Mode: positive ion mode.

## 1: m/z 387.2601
x = 86.097, rel = 100, ann = C5H12N+
x = 185.128, rel = 67, ann = C9H17N2O2+
x = 157.134, rel = 62, ann = C8H17N2O+
x = 203.139, rel = 52, ann = C9H19N2O3+
x = 132.102, rel = 38, ann = C6H14NO2+
x = 143.082, rel = 19, ann = C6H11N2O2+
x = 256.165, rel = 15, ann = C12H22N3O3+
x = 343.223, rel = 11, ann = C17H31N2O5+
x = 115.087, rel = 11, ann = C5H11N2O+
x = 284.150, rel = 6, ann = C14H22NO5+
x = 127.033, rel = 6
x = 274.176, rel = 6, ann = C12H24N3O4+
x = 211.144, rel = 4, ann = C11H19N2O2+
x = 171.150, rel = 3
Interpretation: Likely formula C18H34N4O5 ([M+H]+, ion C18H35N4O5+). Class: Polypeptides. Confidence 0.95. tR 4.0 min.
Ranked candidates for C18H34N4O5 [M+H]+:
CCC(C)C(N)C(=O)NC(C)C(=O)NC(C)C(=O)NC(C(=O)O)C(C)CC (0.05)
CC(C)CC(N)C(=O)NC(C)C(=O)NC(C)C(=O)NC(CC(C)C)C(=O)O (in silico) (0.04)
CC(C)CC(NC(=O)C(C)NC(=O)C(CC(C)C)NC(=O)C(C)N)C(=O)O (0.04)
other (0.87)

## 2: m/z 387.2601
x = 86.097, rel = 100, ann = C5H12N+
x = 199.180, rel = 56, ann = C11H23N2O+
x = 227.175, rel = 24, ann = C12H23N2O2+
x = 161.092, rel = 11, ann = C6H13N2O3+
x = 185.165, rel = 9, ann = C10H21N2O+
x = 213.160, rel = 7, ann = C11H21N2O2+
x = 171.149, rel = 6, ann = C9H19N2O+
x = 199.145, rel = 5, ann = C10H19N2O2+
x = 189.124, rel = 5, ann = C8H17N2O3+
x = 175.108, rel = 4
x = 185.129, rel = 4
x = 298.213, rel = 4
x = 116.071, rel = 2
x = 157.133, rel = 2
Interpretation: Likely formula C18H34N4O5 ([M+H]+, ion C18H35N4O5+). Class: Polypeptides. Confidence 0.99. tR 3.4 min.
Ranked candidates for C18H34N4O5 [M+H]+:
CCC(C)C(NC(=O)C(N)CC(C)C)C(=O)NC(C)C(=O)NC(C)C(=O)O (in silico) (0.04)
CCC(C)C(N)C(=O)NC(CC(C)C)C(=O)NC(C)C(=O)NC(C)C(=O)O (in silico) (0.04)
CCC(C)C(N)C(=O)NC(C(=O)NC(C)C(=O)NC(C)C(=O)O)C(C)CC (in silico) (0.04)
other (0.88)

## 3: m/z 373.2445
x = 143.118, rel = 100, ann = C7H15N2O+
x = 203.139, rel = 64, ann = C9H19N2O3+
x = 86.097, rel = 57, ann = C5H12N+
x = 171.113, rel = 55, ann = C8H15N2O2+
x = 132.102, rel = 39, ann = C6H14NO2+
x = 157.134, rel = 23, ann = C8H17N2O+
x = 242.149, rel = 12
x = 189.124, rel = 12, ann = C8H17N2O3+
x = 185.129, rel = 8, ann = C9H17N2O2+
x = 129.103, rel = 4, ann = C6H13N2O+
x = 197.128, rel = 4, ann = C10H17N2O2+
x = 80.948, rel = 4
x = 199.180, rel = 3
x = 218.253, rel = 3
Interpretation: Likely formula C17H32N4O5 ([M+H]+, ion C17H33N4O5+). Confidence 0.98. tR 3.8 min.

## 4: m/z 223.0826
x = 166.048, rel = 100, ann = C6H6N4O2+•
x = 223.082, rel = 72, ann = C9H11N4O3+ precursor
x = 167.056, rel = 65, ann = C6H7N4O2+
x = 124.051, rel = 4, ann = C5H6N3O+
x = 152.082, rel = 3
x = 180.076, rel = 3
x = 163.111, rel = 3
x = 121.027, rel = 2
x = 121.102, rel = 2
x = 96.056, rel = 2
x = 163.075, rel = 2
x = 205.122, rel = 2
x = 206.056, rel = 2
x = 177.091, rel = 2
Interpretation: Likely formula C9H10N4O3 ([M+H]+, ion C9H11N4O3+). Confidence 0.98. tR 2.7 min.
Ranked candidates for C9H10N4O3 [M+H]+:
CCC(=O)C1=NC2C(O)=NC(O)=NC2=NC1 (in silico) (0.14)
other (0.86)

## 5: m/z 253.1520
x = 253.152, rel = 100, ann = C11H22N2NaO3+ precursor
x = 166.086, rel = 33, ann = C9H12NO2+
x = 120.081, rel = 31, ann = C8H10N+
x = 140.068, rel = 17, ann = C5H11NNaO2+
x = 154.084, rel = 15, ann = C6H13NNaO2+
x = 207.115, rel = 10
x = 80.948, rel = 7
x = 81.071, rel = 4, ann = C6H9+
x = 235.132, rel = 3
x = 119.086, rel = 2, ann = C9H11+
x = 109.066, rel = 2, ann = C7H9O+
x = 147.080, rel = 2
x = 82.945, rel = 2
x = 140.043, rel = 2
Interpretation: Likely formula C11H22N2O3 ([M+Na]+, ion C11H22N2NaO3+). Confidence 0.95. tR 2.5 min.

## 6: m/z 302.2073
x = 143.118, rel = 100, ann = C7H15N2O+
x = 171.113, rel = 33, ann = C8H15N2O2+
x = 86.097, rel = 20, ann = C5H12N+
x = 132.102, rel = 11, ann = C6H14NO2+
x = 157.134, rel = 10, ann = C8H17N2O+
x = 231.170, rel = 4, ann = C11H23N2O3+
x = 203.139, rel = 4
x = 185.129, rel = 3
x = 100.076, rel = 1
Interpretation: Likely formula C14H27N3O4 ([M+H]+, ion C14H28N3O4+). Confidence 1.00. tR 3.5 min.
Ranked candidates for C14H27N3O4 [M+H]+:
Ala-Val-Leu, CC(C)CC(NC(=O)C(NC(=O)C(C)N)C(C)C)C(=O)O (0.09)
Ala-Val-Ile, CCC(C)C(NC(=O)C(NC(=O)C(C)N)C(C)C)C(=O)O (0.06)
other (0.85)

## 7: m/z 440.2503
x = 212.103, rel = 100, ann = C9H14N3O3+
x = 440.251, rel = 53, ann = C20H34N5O6+ precursor
x = 87.056, rel = 37, ann = C3H7N2O+
x = 327.167, rel = 34, ann = C14H23N4O5+
x = 183.150, rel = 30, ann = C10H19N2O+
x = 211.144, rel = 28, ann = C11H19N2O2+
x = 196.060, rel = 25, ann = C9H10NO4+
x = 213.087, rel = 25, ann = C9H13N2O4+
x = 230.113, rel = 24, ann = C9H16N3O4+
x = 325.188, rel = 22, ann = C15H25N4O4+
x = 195.076, rel = 22, ann = C9H11N2O3+
x = 116.071, rel = 16, ann = C5H10NO2+
x = 167.082, rel = 16, ann = C8H11N2O2+
x = 86.097, rel = 12, ann = C5H12N+
Interpretation: Likely formula C20H33N5O6 ([M+H]+, ion C20H34N5O6+). Confidence 0.99. tR 3.3 min.
Ranked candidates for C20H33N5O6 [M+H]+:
CC(C)CC(N)C(=O)N1CCCC1C(=O)NC(CC(N)=O)C(=O)N1CCCC1C(=O)O (in silico) (0.06)
CCC(C)C(N)C(=O)N1CCCC1C(=O)NC(CC(N)=O)C(=O)N1CCCC1C(=O)O (in silico) (0.04)
other (0.90)

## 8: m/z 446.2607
x = 145.097, rel = 100, ann = C6H13N2O2+
x = 157.134, rel = 97, ann = C8H17N2O+
x = 173.092, rel = 96, ann = C7H13N2O3+
x = 86.097, rel = 62, ann = C5H12N+
x = 185.128, rel = 43, ann = C9H17N2O2+
x = 268.165, rel = 33, ann = C13H22N3O3+
x = 262.140, rel = 30, ann = C10H20N3O5+
x = 286.176, rel = 27, ann = C13H24N3O4+
x = 339.201, rel = 21
x = 161.092, rel = 18, ann = C6H13N2O3+
x = 155.082, rel = 10, ann = C7H11N2O2+
x = 357.213, rel = 8, ann = C16H29N4O5+
x = 207.113, rel = 8, ann = C11H15N2O2+
x = 84.045, rel = 7, ann = C4H6NO+
Interpretation: Likely formula C19H35N5O7 ([M+H]+, ion C19H36N5O7+). Confidence 0.94. tR 2.5 min.

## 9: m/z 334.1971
x = 130.086, rel = 100, ann = C6H12NO2+
x = 203.103, rel = 56, ann = C8H15N2O4+
x = 175.108, rel = 56, ann = C7H15N2O3+
x = 157.097, rel = 33, ann = C7H13N2O2+
x = 272.161, rel = 29, ann = C12H22N3O4+
x = 112.076, rel = 20, ann = C6H10NO+
x = 233.150, rel = 17, ann = C10H21N2O4+
x = 86.097, rel = 16, ann = C5H12N+
x = 132.102, rel = 13, ann = C6H14NO2+
x = 185.093, rel = 8, ann = C8H13N2O3+
x = 84.045, rel = 8, ann = C4H6NO+
x = 159.077, rel = 7, ann = C6H11N2O3+
x = 215.139, rel = 6, ann = C10H19N2O3+
x = 316.187, rel = 6, ann = C14H26N3O5+
Interpretation: Likely formula C14H27N3O6 ([M+H]+, ion C14H28N3O6+). Confidence 0.99. tR 2.7 min.

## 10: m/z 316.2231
x = 86.097, rel = 100, ann = C5H12N+
x = 199.180, rel = 39, ann = C11H23N2O+
x = 227.175, rel = 13, ann = C12H23N2O2+
x = 203.139, rel = 12, ann = C9H19N2O3+
x = 116.071, rel = 9, ann = C5H10NO2+
x = 173.128, rel = 6, ann = C8H17N2O2+
Interpretation: Likely formula C15H29N3O4 ([M+H]+, ion C15H30N3O4+). Class: Polypeptides. Confidence 1.00. tR 3.1 min.
Ranked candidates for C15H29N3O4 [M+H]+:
Ile-Ile-Ala, CCC(C)C(N)C(=O)NC(C(=O)NC(C)C(=O)O)C(C)CC (0.09)
Leu-Leu-Ala, CC(C)CC(N)C(=O)NC(CC(C)C)C(=O)NC(C)C(=O)O (0.06)
Ile-Leu-Ala, CCC(C)C(N)C(=O)NC(CC(C)C)C(=O)NC(C)C(=O)O (0.06)
Leu-Ile-Ala, CCC(C)C(NC(=O)C(N)CC(C)C)C(=O)NC(C)C(=O)O (0.05)
other (0.74)

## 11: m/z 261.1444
x = 86.097, rel = 100, ann = C5H12N+
x = 132.102, rel = 67, ann = C6H14NO2+
x = 84.045, rel = 39, ann = C4H6NO+
x = 198.112, rel = 19, ann = C10H16NO3+
x = 244.118, rel = 17, ann = C11H18NO5+
x = 130.050, rel = 16, ann = C5H8NO3+
x = 261.146, rel = 15, ann = C11H21N2O5+ precursor
x = 142.050, rel = 4, ann = C6H8NO3+
x = 169.086, rel = 4, ann = C9H13O3+
x = 86.061, rel = 3, ann = C4H8NO+
x = 152.107, rel = 2, ann = C9H14NO+
x = 170.118, rel = 1, ann = C9H16NO2+
x = 187.090, rel = 1
x = 114.055, rel = 1
Interpretation: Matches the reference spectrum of gamma-Glutamylleucine. Formula C11H20N2O5, ion [M+H]+, structure CC(C)CC(NC(=O)CCC(N)C(=O)O)C(=O)O. Stereochemistry is not determined. tR 2.7 min.

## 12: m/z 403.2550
x = 233.149, rel = 100, ann = C10H21N2O4+
x = 143.118, rel = 78, ann = C7H15N2O+
x = 86.097, rel = 64, ann = C5H12N+
x = 215.139, rel = 41, ann = C10H19N2O3+
x = 132.102, rel = 36, ann = C6H14NO2+
x = 187.144, rel = 36, ann = C9H19N2O2+
x = 171.113, rel = 32, ann = C8H15N2O2+
x = 272.160, rel = 31, ann = C12H22N3O4+
x = 173.129, rel = 17, ann = C8H17N2O2+
x = 385.243, rel = 13
x = 201.123, rel = 13, ann = C9H17N2O3+
x = 254.149, rel = 9
x = 203.139, rel = 9, ann = C9H19N2O3+
x = 314.206, rel = 9
Interpretation: Likely formula C18H34N4O6 ([M+H]+, ion C18H35N4O6+). Confidence 0.96. tR 3.9 min.

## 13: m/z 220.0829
x = 220.083, rel = 100, ann = C9H10N5O2+ precursor
x = 202.072, rel = 20, ann = C9H8N5O+
x = 192.088, rel = 12, ann = C8H10N5O+
x = 185.046, rel = 9, ann = C9H5N4O+
x = 175.061, rel = 6, ann = C8H7N4O+
x = 159.067, rel = 5, ann = C8H7N4+
x = 177.077, rel = 5, ann = C8H9N4O+
x = 178.073, rel = 4, ann = C7H8N5O+
x = 164.057, rel = 3, ann = C6H6N5O+ from *c1cnc2[nH]c(N)nc(=O)c2n1
x = 193.072, rel = 2, ann = C8H9N4O2+
x = 203.056, rel = 2, ann = C9H7N4O2+
x = 160.050, rel = 2, ann = C8H6N3O+
x = 165.077, rel = 1, ann = C7H9N4O+
x = 134.071, rel = 1, ann = C7H8N3+
Interpretation: Level 2: C9H9N5O2 | [M+H]+ | CCC(=O)c1cnc2[nH]c(N)nc(=O)c2n1. tR 3.3 min.

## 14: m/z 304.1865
x = 145.097, rel = 100, ann = C6H13N2O2+
x = 173.092, rel = 61, ann = C7H13N2O3+
x = 100.076, rel = 29, ann = C5H10NO+
x = 86.097, rel = 24, ann = C5H12N+
x = 132.102, rel = 21, ann = C6H14NO2+
x = 127.087, rel = 11, ann = C6H11N2O+
x = 233.150, rel = 11, ann = C10H21N2O4+
x = 101.071, rel = 10, ann = C4H9N2O+
x = 110.060, rel = 8, ann = C6H8NO+
x = 83.061, rel = 7, ann = C4H7N2+
x = 203.139, rel = 7, ann = C9H19N2O3+
x = 243.134, rel = 7, ann = C11H19N2O4+
x = 286.176, rel = 6, ann = C13H24N3O4+
x = 197.129, rel = 5, ann = C10H17N2O2+
Interpretation: Likely formula C13H25N3O5 ([M+H]+, ion C13H26N3O5+). Confidence 0.99. tR 2.6 min.
Ranked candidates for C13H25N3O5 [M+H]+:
Ala-Thr-Leu, CC(C)CC(NC(=O)C(NC(=O)C(C)N)C(C)O)C(=O)O (0.11)
Thr-Ala-Leu, CC(C)CC(NC(=O)C(C)NC(=O)C(N)C(C)O)C(=O)O (0.06)
Ala-Thr-Ile, CCC(C)C(NC(=O)C(NC(=O)C(C)N)C(C)O)C(=O)O (0.04)
other (0.79)

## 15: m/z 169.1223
x = 111.081, rel = 100, ann = C7H11O+
x = 127.112, rel = 91, ann = C8H15O+
x = 109.102, rel = 67, ann = C8H13+
x = 169.122, rel = 18, ann = C10H17O2+ precursor
x = 109.065, rel = 12, ann = C7H9O+
x = 124.112, rel = 12
x = 125.108, rel = 7
x = 81.070, rel = 7, ann = C6H9+
x = 123.081, rel = 7, ann = C8H11O+
x = 146.030, rel = 5
x = 111.044, rel = 4, ann = C6H7O2+
x = 128.019, rel = 4
x = 126.128, rel = 4
x = 95.050, rel = 3
Interpretation: The ion is C10H17O2+. Confidence 1.00. tR 4.6 min.

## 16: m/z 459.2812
x = 86.097, rel = 100, ann = C5H12N+
x = 261.144, rel = 97, ann = C11H21N2O5+
x = 171.149, rel = 84, ann = C9H19N2O+
x = 199.144, rel = 53, ann = C10H19N2O2+
x = 148.060, rel = 48, ann = C5H10NO4+
x = 185.165, rel = 23, ann = C10H21N2O+
x = 213.160, rel = 20, ann = C11H21N2O2+
x = 247.129, rel = 18, ann = C10H19N2O5+
x = 231.098, rel = 13, ann = C9H15N2O5+
x = 130.050, rel = 7, ann = C5H8NO3+
x = 116.071, rel = 7, ann = C5H10NO2+
x = 203.102, rel = 7, ann = C8H15N2O4+
x = 312.231, rel = 7
x = 267.205, rel = 6
Interpretation: Likely formula C21H38N4O7 ([M+H]+, ion C21H39N4O7+). Confidence 0.98. tR 3.5 min.
Ranked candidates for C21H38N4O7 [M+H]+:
CCC(C)C(NC(=O)C(NC(=O)C(N)C(C)C)C(C)C)C(=O)NC(CCC(=O)O)C(=O)O (0.14)
CC(C)CC(NC(=O)C(NC(=O)C(N)C(C)C)C(C)C)C(=O)NC(CCC(=O)O)C(=O)O (in silico) (0.04)
other (0.82)

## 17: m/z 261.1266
x = 261.127, rel = 100, ann = C11H21N2O3S+ precursor
x = 187.090, rel = 54, ann = C8H15N2OS+
x = 124.076, rel = 54, ann = C7H10NO+
x = 233.095, rel = 14, ann = C9H17N2O3S+
x = 102.038, rel = 11, ann = C4H8NS+
x = 86.097, rel = 10, ann = C5H12N+
x = 159.095, rel = 7, ann = C7H15N2S+
x = 132.102, rel = 5, ann = C6H14NO2+
x = 215.085, rel = 4, ann = C9H15N2O2S+
x = 198.113, rel = 3, ann = C10H16NO3+
x = 149.024, rel = 2
x = 84.045, rel = 2
x = 131.027, rel = 1
x = 130.050, rel = 1
Interpretation: Best ion formula, uncertain: C11H21N2O3S+. Confidence 0.89. tR 2.8 min.

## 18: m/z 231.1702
x = 132.102, rel = 100, ann = C6H14NO2+
x = 86.097, rel = 93, ann = C5H12N+
x = 231.170, rel = 73, ann = C11H23N2O3+ precursor
x = 185.165, rel = 26, ann = C10H21N2O+
x = 84.960, rel = 6
x = 213.127, rel = 3
x = 213.160, rel = 3
x = 192.910, rel = 2
x = 157.101, rel = 2
x = 89.925, rel = 2
x = 112.922, rel = 2
x = 162.118, rel = 2
x = 128.009, rel = 1
Interpretation: Likely formula C11H22N2O3 ([M+H]+, ion C11H23N2O3+). Confidence 0.98. tR 2.8 min.
Ranked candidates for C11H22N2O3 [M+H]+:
Valylleucine, CC(C)CC(NC(=O)C(N)C(C)C)C(=O)O (0.06)
ValylIsoleucine, CCC(C)C(NC(=O)C(N)C(C)C)C(=O)O (0.06)
other (0.88)

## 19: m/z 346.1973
x = 187.108, rel = 100, ann = C8H15N2O3+
x = 215.103, rel = 27, ann = C9H15N2O4+
x = 201.123, rel = 26, ann = C9H17N2O3+
x = 86.097, rel = 23, ann = C5H12N+
x = 169.097, rel = 16, ann = C8H13N2O2+
x = 132.102, rel = 12, ann = C6H14NO2+
x = 142.086, rel = 12, ann = C7H12NO2+
x = 247.129, rel = 11, ann = C10H19N2O5+
x = 127.087, rel = 10, ann = C6H11N2O+
x = 141.102, rel = 5, ann = C7H13N2O+
x = 229.118, rel = 5, ann = C10H17N2O4+
x = 88.040, rel = 4
x = 183.113, rel = 4
x = 170.081, rel = 3
Interpretation: Likely formula C15H27N3O6 ([M+H]+, ion C15H28N3O6+). Class: Polypeptides. Confidence 1.00. tR 3.6 min.
Ranked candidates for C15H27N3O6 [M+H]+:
Val-Asp-Ile, CCC(C)C(NC(=O)C(CC(=O)O)NC(=O)C(N)C(C)C)C(=O)O (0.06)
Asp-Val-Ile, CCC(C)C(NC(=O)C(NC(=O)C(N)CC(=O)O)C(C)C)C(=O)O (0.04)
Leu-Asp-Val, CC(C)CC(N)C(=O)NC(CC(=O)O)C(=O)NC(C(=O)O)C(C)C (0.04)
Val-Asp-Leu, CC(C)CC(NC(=O)C(CC(=O)O)NC(=O)C(N)C(C)C)C(=O)O (0.03)
Asp-Val-Leu, CC(C)CC(NC(=O)C(NC(=O)C(N)CC(=O)O)C(C)C)C(=O)O (0.03)
other (0.80)

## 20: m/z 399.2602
x = 157.134, rel = 100, ann = C8H17N2O+
x = 185.128, rel = 95, ann = C9H17N2O2+
x = 116.071, rel = 59, ann = C5H10NO2+
x = 86.097, rel = 38, ann = C5H12N+
x = 215.139, rel = 20, ann = C10H19N2O3+
x = 239.175, rel = 17, ann = C13H23N2O2+
x = 284.197, rel = 17, ann = C14H26N3O3+
x = 211.181, rel = 3
x = 171.113, rel = 3
x = 80.949, rel = 3
x = 229.154, rel = 2
x = 143.117, rel = 2
x = 227.118, rel = 2
x = 111.044, rel = 1
Interpretation: Likely formula C19H34N4O5 ([M+H]+, ion C19H35N4O5+). Confidence 0.97. tR 4.1 min.
Ranked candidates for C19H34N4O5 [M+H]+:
CCC(C)C(N)C(=O)NC(C)C(=O)NC(C(=O)N1CCCC1C(=O)O)C(C)C (0.05)
CC(C)CC(NC(=O)C(C)N)C(=O)NC(C(=O)N1CCCC1C(=O)O)C(C)C (in silico) (0.03)
CCC(C)C(NC(=O)C(C)N)C(=O)NC(C(=O)N1CCCC1C(=O)O)C(C)C (in silico) (0.03)
other (0.89)

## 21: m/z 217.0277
x = 166.991, rel = 100
x = 185.002, rel = 98, ann = C6H5N2O3S+
x = 121.040, rel = 55, ann = C6H5N2O+
x = 123.001, rel = 13, ann = C5H3N2S+
x = 80.948, rel = 12
x = 141.012, rel = 6, ann = C5H5N2OS+
x = 138.996, rel = 3
x = 84.960, rel = 3
x = 103.029, rel = 3
x = 90.977, rel = 2
x = 111.985, rel = 2
x = 111.001, rel = 2
x = 76.019, rel = 1
x = 86.097, rel = 1
Interpretation: Best ion formula, uncertain: C7H9N2O4S+. Confidence 0.60. tR 2.8 min.

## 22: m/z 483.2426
x = 483.242, rel = 100, ann = C20H36N4NaO8+ precursor
x = 350.204, rel = 33
x = 283.126, rel = 18
x = 396.209, rel = 16
x = 465.232, rel = 15, ann = C20H34N4NaO7+
x = 265.116, rel = 13, ann = C11H18N2NaO4+
x = 306.178, rel = 8
x = 378.200, rel = 6, ann = C17H29N3NaO5+
x = 142.048, rel = 6, ann = C4H9NNaO3+
x = 421.243, rel = 5, ann = C19H34N4NaO5+
x = 409.193, rel = 5
x = 237.121, rel = 4, ann = C10H18N2NaO3+
x = 239.100, rel = 4, ann = C9H16N2NaO4+
x = 129.102, rel = 3, ann = C6H13N2O+
Interpretation: Likely formula C20H36N4O8 ([M+Na]+, ion C20H36N4NaO8+). This ion alone may not settle the call. Confidence 0.92. tR 4.3 min.

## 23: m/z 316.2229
x = 86.097, rel = 100, ann = C5H12N+
x = 157.133, rel = 77, ann = C8H17N2O+
x = 185.128, rel = 28, ann = C9H17N2O2+
x = 132.102, rel = 11, ann = C6H14NO2+
x = 203.139, rel = 10, ann = C9H19N2O3+
x = 245.186, rel = 2
Interpretation: Likely formula C15H29N3O4 ([M+H]+, ion C15H30N3O4+). Confidence 0.99. tR 4.3 min.
Ranked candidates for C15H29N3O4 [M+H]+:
Ala-Ile-Ile, CCC(C)C(NC(=O)C(NC(=O)C(C)N)C(C)CC)C(=O)O (0.08)
Ala-Ile-Leu, CCC(C)C(NC(=O)C(C)N)C(=O)NC(CC(C)C)C(=O)O (0.06)
Ala-Leu-Ile, CCC(C)C(NC(=O)C(CC(C)C)NC(=O)C(C)N)C(=O)O (0.05)
Ala-Leu-Leu, CC(C)CC(NC(=O)C(CC(C)C)NC(=O)C(C)N)C(=O)O (0.03)
other (0.78)

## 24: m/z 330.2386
x = 171.149, rel = 100, ann = C9H19N2O+
x = 199.144, rel = 33, ann = C10H19N2O2+
x = 185.165, rel = 33, ann = C10H21N2O+
x = 86.097, rel = 31, ann = C5H12N+
x = 213.160, rel = 11, ann = C11H21N2O2+
x = 231.170, rel = 8, ann = C11H23N2O3+
x = 132.102, rel = 3
x = 217.154, rel = 3
x = 157.098, rel = 1
Interpretation: Likely formula C16H31N3O4 ([M+H]+, ion C16H32N3O4+). Confidence 1.00. tR 4.0 min.
Ranked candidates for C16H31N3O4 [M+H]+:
Val-Val-Ile, CCC(C)C(NC(=O)C(NC(=O)C(N)C(C)C)C(C)C)C(=O)O (0.25)
Val-Val-Leu, CC(C)CC(NC(=O)C(NC(=O)C(N)C(C)C)C(C)C)C(=O)O (0.16)
other (0.59)

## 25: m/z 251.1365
x = 251.137, rel = 100, ann = C11H20N2NaO3+ precursor
x = 138.052, rel = 56, ann = C5H9NNaO2+
x = 154.084, rel = 43, ann = C6H13NNaO2+
x = 81.071, rel = 8, ann = C6H9+
x = 80.948, rel = 7
x = 163.112, rel = 6, ann = C11H15O+
x = 232.928, rel = 6
x = 121.101, rel = 5, ann = C9H13+
x = 191.106, rel = 5
x = 233.153, rel = 5
x = 145.101, rel = 4
x = 95.086, rel = 4, ann = C7H11+
x = 233.118, rel = 4
x = 149.096, rel = 4, ann = C10H13O+
Interpretation: Likely formula C11H20N2O3 ([M+Na]+, ion C11H20N2NaO3+). Class: Carboxylic acids and derivatives. Confidence 0.98. tR 2.6 min.

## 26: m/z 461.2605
x = 86.097, rel = 100, ann = C5H12N+
x = 187.144, rel = 73, ann = C9H19N2O2+
x = 225.123, rel = 56, ann = C11H17N2O3+
x = 243.134, rel = 46, ann = C11H19N2O4+
x = 215.139, rel = 25, ann = C10H19N2O3+
x = 114.092, rel = 24, ann = C6H12NO+
x = 310.213, rel = 18, ann = C16H28N3O3+
x = 338.207, rel = 16, ann = C17H28N3O4+
x = 142.086, rel = 15, ann = C7H12NO2+
x = 219.134, rel = 12, ann = C9H19N2O4+
x = 302.171, rel = 11, ann = C13H24N3O5+
x = 101.071, rel = 8, ann = C4H9N2O+
x = 201.124, rel = 8, ann = C9H17N2O3+
x = 143.118, rel = 6, ann = C7H15N2O+
Interpretation: Likely formula C20H36N4O8 ([M+H]+, ion C20H37N4O8+). Class: Polypeptides. Confidence 0.99. tR 4.3 min.

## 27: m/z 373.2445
x = 147.076, rel = 100, ann = C5H11N2O3+
x = 86.097, rel = 97, ann = C5H12N+
x = 130.050, rel = 66, ann = C5H8NO3+
x = 199.180, rel = 36, ann = C11H23N2O+
x = 84.045, rel = 13, ann = C4H6NO+
x = 260.161, rel = 11, ann = C11H22N3O4+
x = 185.165, rel = 9, ann = C10H21N2O+
x = 227.175, rel = 9, ann = C12H23N2O2+
x = 101.071, rel = 5, ann = C4H9N2O+
x = 213.160, rel = 4, ann = C11H21N2O2+
x = 161.092, rel = 4
x = 188.138, rel = 2
Interpretation: Likely formula C17H32N4O5 ([M+H]+, ion C17H33N4O5+). Confidence 0.97. tR 2.5 min.

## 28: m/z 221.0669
x = 221.067, rel = 100, ann = C9H9N4O3+ precursor
x = 203.056, rel = 94, ann = C9H7N4O2+
x = 160.051, rel = 50, ann = C8H6N3O+
x = 186.030, rel = 29
x = 132.056, rel = 20, ann = C7H6N3+
x = 90.977, rel = 14
x = 165.041, rel = 11, ann = C6H5N4O2+ from *c1cnc2[nH]c(=O)[nH]c(=O)c2n1
x = 105.045, rel = 9, ann = C6H5N2+
x = 185.046, rel = 6, ann = C9H5N4O+
x = 193.091, rel = 3
x = 179.056, rel = 3, ann = C7H7N4O2+
x = 166.025, rel = 3, ann = C6H4N3O3+
x = 158.035, rel = 2
x = 176.065, rel = 2
Interpretation: [M+H]+, C9H8N4O3, CCC(=O)c1cnc2[nH]c(=O)[nH]c(=O)c2n1, 6-propionylpteridine-2,4(1H,3H)-dione [level 2]. tR 3.3 min.

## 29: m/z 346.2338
x = 86.097, rel = 100, ann = C5H12N+
x = 199.181, rel = 47, ann = C11H23N2O+
x = 227.175, rel = 15, ann = C12H23N2O2+
x = 215.139, rel = 9, ann = C10H19N2O3+
x = 233.149, rel = 5
x = 116.071, rel = 4, ann = C5H10NO2+
x = 328.223, rel = 4, ann = C16H30N3O4+
x = 243.134, rel = 2
x = 120.066, rel = 2
x = 203.123, rel = 2
x = 130.050, rel = 1
x = 155.118, rel = 1
x = 175.035, rel = 1
Interpretation: Likely formula C16H31N3O5 ([M+H]+, ion C16H32N3O5+). Confidence 1.00. tR 3.0 min.

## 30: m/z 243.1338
x = 86.097, rel = 100, ann = C5H12N+
x = 84.045, rel = 70, ann = C4H6NO+
x = 132.102, rel = 60, ann = C6H14NO2+
x = 197.128, rel = 51, ann = C10H17N2O2+
x = 243.134, rel = 11, ann = C11H19N2O4+ precursor
x = 129.066, rel = 7, ann = C5H9N2O2+
x = 141.066, rel = 7, ann = C6H9N2O2+
x = 225.125, rel = 2
x = 113.071, rel = 2
x = 172.134, rel = 1
x = 152.107, rel = 1
Interpretation: The ion is C11H19N2O4+. Confidence 1.00. tR 3.8 min.

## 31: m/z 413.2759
x = 199.144, rel = 100, ann = C10H19N2O2+
x = 171.149, rel = 78, ann = C9H19N2O+
x = 116.071, rel = 51, ann = C5H10NO2+
x = 215.139, rel = 35, ann = C10H19N2O3+
x = 298.212, rel = 16
x = 253.190, rel = 7
x = 80.948, rel = 3
x = 197.128, rel = 2
x = 187.109, rel = 2
x = 215.118, rel = 2
x = 86.097, rel = 2
x = 120.138, rel = 2
x = 213.194, rel = 1
x = 120.099, rel = 1
Interpretation: Likely formula C20H36N4O5 ([M+H]+, ion C20H37N4O5+). Confidence 0.92. tR 3.9 min.

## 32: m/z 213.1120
x = 213.112, rel = 100, ann = C11H17O4+ precursor
x = 107.086, rel = 38, ann = C8H11+
x = 177.091, rel = 29, ann = C11H13O2+
x = 149.096, rel = 27, ann = C10H13O+
x = 121.101, rel = 15, ann = C9H13+
x = 119.086, rel = 8, ann = C9H11+
x = 195.101, rel = 7, ann = C11H15O3+
x = 135.081, rel = 7, ann = C9H11O+
x = 147.080, rel = 7, ann = C10H11O+
x = 131.086, rel = 7, ann = C10H11+
x = 153.091, rel = 7, ann = C9H13O2+
x = 82.945, rel = 6
x = 165.091, rel = 6, ann = C10H13O2+
x = 93.071, rel = 6, ann = C7H9+
Interpretation: Likely formula C11H16O4 ([M+H]+, ion C11H17O4+). Confidence 0.90. tR 3.9 min.

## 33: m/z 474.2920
x = 233.149, rel = 100, ann = C10H21N2O4+
x = 201.123, rel = 51, ann = C9H17N2O3+
x = 86.097, rel = 47, ann = C5H12N+
x = 143.082, rel = 46, ann = C6H11N2O2+
x = 242.150, rel = 40, ann = C11H20N3O3+
x = 197.128, rel = 40, ann = C10H17N2O2+
x = 115.087, rel = 39, ann = C5H11N2O+
x = 200.139, rel = 27, ann = C9H18N3O2+
x = 343.200, rel = 26, ann = C17H29NO6+•
x = 187.144, rel = 23, ann = C9H19N2O2+
x = 173.129, rel = 21, ann = C8H17N2O2+
x = 215.139, rel = 20, ann = C10H19N2O3+
x = 132.102, rel = 18, ann = C6H14NO2+
x = 228.134, rel = 15, ann = C10H18N3O3+
Interpretation: Likely formula C21H39N5O7 ([M+H]+, ion C21H40N5O7+). Confidence 0.97. tR 4.1 min.
Ranked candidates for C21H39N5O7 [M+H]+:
CC(C)CC(NC(=O)C(NC(=O)C(NC(=O)C(C)NC(=O)C(C)N)C(C)C)C(C)O)C(=O)O (in silico) (0.10)
CCC(C)C(NC(=O)C(NC(=O)C(NC(=O)C(C)NC(=O)C(C)N)C(C)C)C(C)O)C(=O)O (in silico) (0.03)
other (0.87)

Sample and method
Source given for the study: environmental samples
Instrument: Q Exactive
Study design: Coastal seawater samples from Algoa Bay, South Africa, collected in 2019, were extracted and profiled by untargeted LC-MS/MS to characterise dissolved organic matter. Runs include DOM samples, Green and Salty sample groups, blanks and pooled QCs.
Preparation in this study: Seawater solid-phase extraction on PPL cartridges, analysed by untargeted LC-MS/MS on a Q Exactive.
Extract: PPL solid-phase extraction
Material: coastal sea water DOM
Dataset: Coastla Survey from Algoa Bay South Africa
